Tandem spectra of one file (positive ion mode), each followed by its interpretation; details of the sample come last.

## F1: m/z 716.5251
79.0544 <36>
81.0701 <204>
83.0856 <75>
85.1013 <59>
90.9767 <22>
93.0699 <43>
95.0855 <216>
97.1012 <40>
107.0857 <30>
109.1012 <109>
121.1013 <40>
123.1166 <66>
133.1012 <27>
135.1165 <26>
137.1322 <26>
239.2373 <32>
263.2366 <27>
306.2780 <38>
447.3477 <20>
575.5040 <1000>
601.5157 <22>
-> Lipid: PE 34:2 (C39H74NO8P, [M+H]+). Retention 7.7 min.

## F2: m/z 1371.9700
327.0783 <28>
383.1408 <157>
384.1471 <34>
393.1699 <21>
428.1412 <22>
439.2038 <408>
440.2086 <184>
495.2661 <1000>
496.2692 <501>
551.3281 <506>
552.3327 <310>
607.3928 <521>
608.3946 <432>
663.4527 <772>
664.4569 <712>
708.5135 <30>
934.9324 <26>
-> No annotation. Retention 7.7 min.

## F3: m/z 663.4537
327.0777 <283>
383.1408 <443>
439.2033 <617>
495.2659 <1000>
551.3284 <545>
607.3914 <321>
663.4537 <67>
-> C42H63O4P, seen as [M+H]+. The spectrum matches Tris(2,4-di-tert-butylphenyl)phosphate, CC(C)(C)c1ccc(OP(=O)(Oc2ccc(C(C)(C)C)cc2C(C)(C)C)Oc2ccc(C(C)(C)C)cc2C(C)(C)C)c(C(C)(C)C)c1 (MSI level 2). Class: Organic acids and derivatives > Organic phosphoric acids and derivatives. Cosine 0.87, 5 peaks. Possibly an in-source product of F2. Retention 7.6 min.

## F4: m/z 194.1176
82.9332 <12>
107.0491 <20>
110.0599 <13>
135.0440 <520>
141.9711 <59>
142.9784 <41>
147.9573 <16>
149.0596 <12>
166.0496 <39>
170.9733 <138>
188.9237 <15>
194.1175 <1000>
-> The ion is C11H16NO2+. Retention 8.4 min.

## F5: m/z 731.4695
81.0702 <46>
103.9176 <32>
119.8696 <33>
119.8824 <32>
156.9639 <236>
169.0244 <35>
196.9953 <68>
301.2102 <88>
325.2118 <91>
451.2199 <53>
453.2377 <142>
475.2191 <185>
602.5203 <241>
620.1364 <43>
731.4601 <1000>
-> Unknown. Retention 7.7 min.

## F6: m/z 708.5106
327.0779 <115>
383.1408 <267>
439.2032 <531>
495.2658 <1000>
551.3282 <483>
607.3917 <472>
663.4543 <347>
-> No annotation. Retention 7.6 min.

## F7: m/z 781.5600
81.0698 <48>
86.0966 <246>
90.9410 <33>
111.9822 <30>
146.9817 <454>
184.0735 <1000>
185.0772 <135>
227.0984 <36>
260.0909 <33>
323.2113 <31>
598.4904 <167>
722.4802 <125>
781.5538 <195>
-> Not annotated. Retention 7.7 min.

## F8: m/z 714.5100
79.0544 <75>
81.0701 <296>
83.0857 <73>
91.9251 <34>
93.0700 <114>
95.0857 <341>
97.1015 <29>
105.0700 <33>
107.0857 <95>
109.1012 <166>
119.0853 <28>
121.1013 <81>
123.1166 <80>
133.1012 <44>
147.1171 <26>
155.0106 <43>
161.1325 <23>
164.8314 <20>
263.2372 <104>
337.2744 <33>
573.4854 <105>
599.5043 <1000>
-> The ion is C39H73NO8P+. Likely class: Glycerophospholipids. Retention 7.7 min.

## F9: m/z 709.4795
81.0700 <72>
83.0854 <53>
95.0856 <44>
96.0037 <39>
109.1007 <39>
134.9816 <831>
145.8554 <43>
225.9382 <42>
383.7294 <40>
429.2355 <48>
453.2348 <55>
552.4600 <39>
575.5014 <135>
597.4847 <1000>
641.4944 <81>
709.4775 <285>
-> Likely formula C38H71O8P ([M+Na]+, ion C38H71NaO8P+). Retention 7.4 min.
Possible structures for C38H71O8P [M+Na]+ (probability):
- 0.30 CCCCCC=CCC=CCCCCCCCC(=O)OC(COC(=O)CCCCCCCCCCCCCCC)COP(=O)(O)OC
- 0.05 CCCCCC=CCC=CCCCCCCCC(=O)OCC(COP(=O)(O)OC)OC(=O)CCCCCCCCCCCCCCC (in silico)
- 0.04 CCCCCCC=CCC=CCCCCCCCC(=O)OC(COC(=O)CCCCCCCCCCCCCC)COP(=O)(O)OC
- 0.03 CCCCCC=CCC=CCCCCCCCCCC(=O)OC(COC(=O)CCCCCCCCCCCCC)COP(=O)(O)OC
- 0.58 not listed

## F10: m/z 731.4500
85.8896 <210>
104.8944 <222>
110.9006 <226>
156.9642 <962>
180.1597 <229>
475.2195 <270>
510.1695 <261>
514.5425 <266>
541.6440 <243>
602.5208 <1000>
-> Not annotated. Retention 7.6 min.

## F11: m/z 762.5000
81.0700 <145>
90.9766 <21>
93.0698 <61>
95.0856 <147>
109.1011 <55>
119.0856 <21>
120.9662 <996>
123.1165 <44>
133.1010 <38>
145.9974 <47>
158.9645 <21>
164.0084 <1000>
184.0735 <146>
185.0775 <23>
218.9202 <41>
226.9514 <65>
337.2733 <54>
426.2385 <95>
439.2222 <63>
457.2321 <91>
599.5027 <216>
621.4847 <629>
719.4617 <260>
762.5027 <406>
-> The ion is C41H74NNaO8P+. Likely class: Glycerophospholipids. Retention 7.7 min.

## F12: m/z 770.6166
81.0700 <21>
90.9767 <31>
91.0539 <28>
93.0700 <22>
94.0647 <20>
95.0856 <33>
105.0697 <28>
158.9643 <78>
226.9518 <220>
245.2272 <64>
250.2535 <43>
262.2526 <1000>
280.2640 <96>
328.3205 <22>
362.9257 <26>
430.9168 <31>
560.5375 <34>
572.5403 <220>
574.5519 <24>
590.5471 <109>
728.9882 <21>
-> [M+H]+ of HexCer 38:2;O3, C44H83NO9. Retention 7.5 min.

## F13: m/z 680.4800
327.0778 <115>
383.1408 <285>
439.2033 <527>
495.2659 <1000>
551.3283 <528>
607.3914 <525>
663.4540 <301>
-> Tris(2,4-di-tert-butylphenyl)phosphate, CC(C)(C)c1ccc(OP(=O)(Oc2ccc(C(C)(C)C)cc2C(C)(C)C)Oc2ccc(C(C)(C)C)cc2C(C)(C)C)c(C(C)(C)C)c1 or a close isomer (C42H63O4P, [M+NH4]+). Likely class: Organic phosphoric acids and derivatives. Retention 7.6 min.
Possible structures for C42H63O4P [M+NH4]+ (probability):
- 0.42 Tris(2,4-di-tert-butylphenyl)phosphate, CC(C)(C)c1ccc(OP(=O)(Oc2ccc(C(C)(C)C)cc2C(C)(C)C)Oc2ccc(C(C)(C)C)cc2C(C)(C)C)c(C(C)(C)C)c1
- 0.58 not listed

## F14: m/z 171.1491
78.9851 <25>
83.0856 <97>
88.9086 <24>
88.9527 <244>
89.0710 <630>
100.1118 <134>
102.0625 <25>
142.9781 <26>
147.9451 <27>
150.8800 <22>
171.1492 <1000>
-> Likely formula C9H18N2O ([M+H]+, ion C9H19N2O+). Retention 8.0 min.
Possible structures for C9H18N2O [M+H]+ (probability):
- 0.04 2-amino-N-cyclohexylpropanamide, CC(N)C(=O)NC1CCCCC1
- 0.04 2-(methylamino)-N-(1-methylcyclopentyl)acetamide, CNCC(=O)NC1(C)CCCC1
- 0.04 1-Cyclohexyl-3-ethylurea, CCNC(=O)NC1CCCCC1
- 0.88 not listed

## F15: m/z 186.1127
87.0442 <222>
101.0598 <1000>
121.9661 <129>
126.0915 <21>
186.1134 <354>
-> The ion is C9H16NO3+. Retention 7.4 min.

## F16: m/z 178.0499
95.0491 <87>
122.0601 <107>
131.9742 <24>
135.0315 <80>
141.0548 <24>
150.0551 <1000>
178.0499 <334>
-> Likely formula C9H7NO3 ([M+H]+, ion C9H8NO3+). Retention 8.4 min.
Possible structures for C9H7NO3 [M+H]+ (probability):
- 0.18 5-Methoxyisatin, COc1ccc2c(c1)C(=O)C(=O)N2
- 0.82 not listed

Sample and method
Sample origin: Zea mays, Bacillus subtilis
Acquired on: Q-Exactive
Preparation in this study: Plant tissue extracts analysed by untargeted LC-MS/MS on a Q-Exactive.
Time: time point T4
Material: seed
Study: Corn Time Laps II
